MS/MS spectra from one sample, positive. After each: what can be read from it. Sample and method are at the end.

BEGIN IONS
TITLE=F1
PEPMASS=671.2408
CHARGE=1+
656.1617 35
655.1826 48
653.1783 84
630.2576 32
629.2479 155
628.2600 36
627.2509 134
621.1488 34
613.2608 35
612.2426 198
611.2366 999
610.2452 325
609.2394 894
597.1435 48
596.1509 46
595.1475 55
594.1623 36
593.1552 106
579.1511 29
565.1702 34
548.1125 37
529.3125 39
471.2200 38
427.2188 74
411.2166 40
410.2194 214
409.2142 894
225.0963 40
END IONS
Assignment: Formula C35H37F3N2O6S ([M+H]+), rings plus double bonds: 17. No structure assigned. Retention 2.9 min.
Peak assignments: 627.2509 = C34H38F3N2O4S+ loss of CO2; 609.2394 = C34H36F3N2O3S+ loss of CH2O3; 225.0963 = C9H18FO3S+

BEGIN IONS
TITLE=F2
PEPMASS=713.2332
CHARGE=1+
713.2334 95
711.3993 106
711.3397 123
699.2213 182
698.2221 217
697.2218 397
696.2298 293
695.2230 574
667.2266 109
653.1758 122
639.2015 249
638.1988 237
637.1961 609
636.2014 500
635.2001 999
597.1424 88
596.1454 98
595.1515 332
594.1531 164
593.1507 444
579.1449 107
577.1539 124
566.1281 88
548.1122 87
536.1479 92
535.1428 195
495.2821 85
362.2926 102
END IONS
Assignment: Level 4: C35H42BrFN4O6 | [M+H]+. Retention 4.4 min.
Peak assignments: 713.2334 = precursor; 699.2213 = C34H41BrFN4O6+ loss of CH2; 696.2298 = C35H42BrFN4O5+•; 695.2230 = C35H41BrFN4O5+ loss of H2O; 667.2266 = C34H41BrFN4O4+ loss of CH2O2; 653.1758 = C32H35BrFN4O5+ loss of C3H8O; 639.2015 = C34H39BrFNO5+•; 596.1454 = C31H32BrFNO5+; 595.1515 = C33H29BrFN4O+; 593.1507 = C30H32BrN3O5+•; 579.1449 = C34H29BrFN2O+; 577.1539 = C34H29BrFN3+•; 495.2821 = C33H36FN2O+

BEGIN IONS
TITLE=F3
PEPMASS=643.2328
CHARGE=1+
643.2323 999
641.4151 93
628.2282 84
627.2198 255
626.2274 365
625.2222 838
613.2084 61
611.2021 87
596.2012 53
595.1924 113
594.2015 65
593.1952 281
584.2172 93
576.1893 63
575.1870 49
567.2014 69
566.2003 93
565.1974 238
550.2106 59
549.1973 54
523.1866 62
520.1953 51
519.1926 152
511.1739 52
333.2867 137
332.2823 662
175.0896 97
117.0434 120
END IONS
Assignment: Ion C33H40FN2O6S2+; neutral C33H39FN2O6S2, RDBE 15; structure open. Retention 5.4 min.
Peak assignments: 643.2323 = precursor; 625.2222 = C33H38FN2O5S2+ loss of H2O; 611.2021 = C32H36FN2O5S2+ loss of CH4O; 595.1924 = C31H35N2O6S2+ loss of C2H5F; 593.1952 = C32H34FN2O4S2+ loss of CH6O2; 584.2172 = C31H37FN2O4S2+•; 565.1974 = C31H34FN2O3S2+ loss of C2H6O3; 550.2106 = C28H37FNO5S2+ loss of C5H3NO; 175.0896 = C7H15N2OS+

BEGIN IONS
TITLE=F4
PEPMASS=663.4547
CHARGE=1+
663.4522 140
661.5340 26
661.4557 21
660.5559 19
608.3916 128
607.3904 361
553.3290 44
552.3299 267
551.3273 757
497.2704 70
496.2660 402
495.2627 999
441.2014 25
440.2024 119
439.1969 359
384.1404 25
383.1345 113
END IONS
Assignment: Tris(2,4-di-tert-butylphenyl)phosphate, C42H63O4P, [M+H]+, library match (level 2). SMILES c1c(C(C)(C)C)ccc(OP(=O)(Oc2ccc(C(C)(C)C)cc2C(C)(C)C)Oc2ccc(C(C)(C)C)cc2C(C)(C)C)c1C(C)(C)C. (Organic acids and derivatives / Organic phosphoric acids and derivatives). Retention 8.0 min.
Peak assignments: 663.4522 = precursor; 607.3904 = C38H56O4P+ loss of C4H8; 551.3273 = C34H48O4P+

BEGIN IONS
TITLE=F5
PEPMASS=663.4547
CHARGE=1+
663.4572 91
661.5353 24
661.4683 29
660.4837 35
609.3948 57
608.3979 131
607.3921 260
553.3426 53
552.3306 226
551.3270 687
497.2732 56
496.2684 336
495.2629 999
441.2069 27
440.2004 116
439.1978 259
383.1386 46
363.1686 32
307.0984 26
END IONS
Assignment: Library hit: Tris(2,4-di-tert-butylphenyl)phosphate; C42H63O4P; [M+H]+; CC(C)(C)c1cc(C(C)(C)C)ccc1OP(=O)(Oc1ccc(C(C)(C)C)cc1C(C)(C)C)Oc1ccc(C(C)(C)C)cc1C(C)(C)C. Isomers are not excluded. Retention 8.0 min.
Peak assignments: 663.4572 = precursor; 608.3979 = C38H57O4P+•; 607.3921 = C38H56O4P+ loss of C4H8; 551.3270 = C34H48O4P+

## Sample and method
Source: Moorena bouillonii
Acquired on: impact HD
Extract: dichloromethane-methanol (2:1)
Latitude and longitude as deposited: 13.60 N, 144.84 E
Material: cyanobacterial biomass
Shrimp association: shrimp
Setting: Guam
Study: Moorena bouillonii extracts
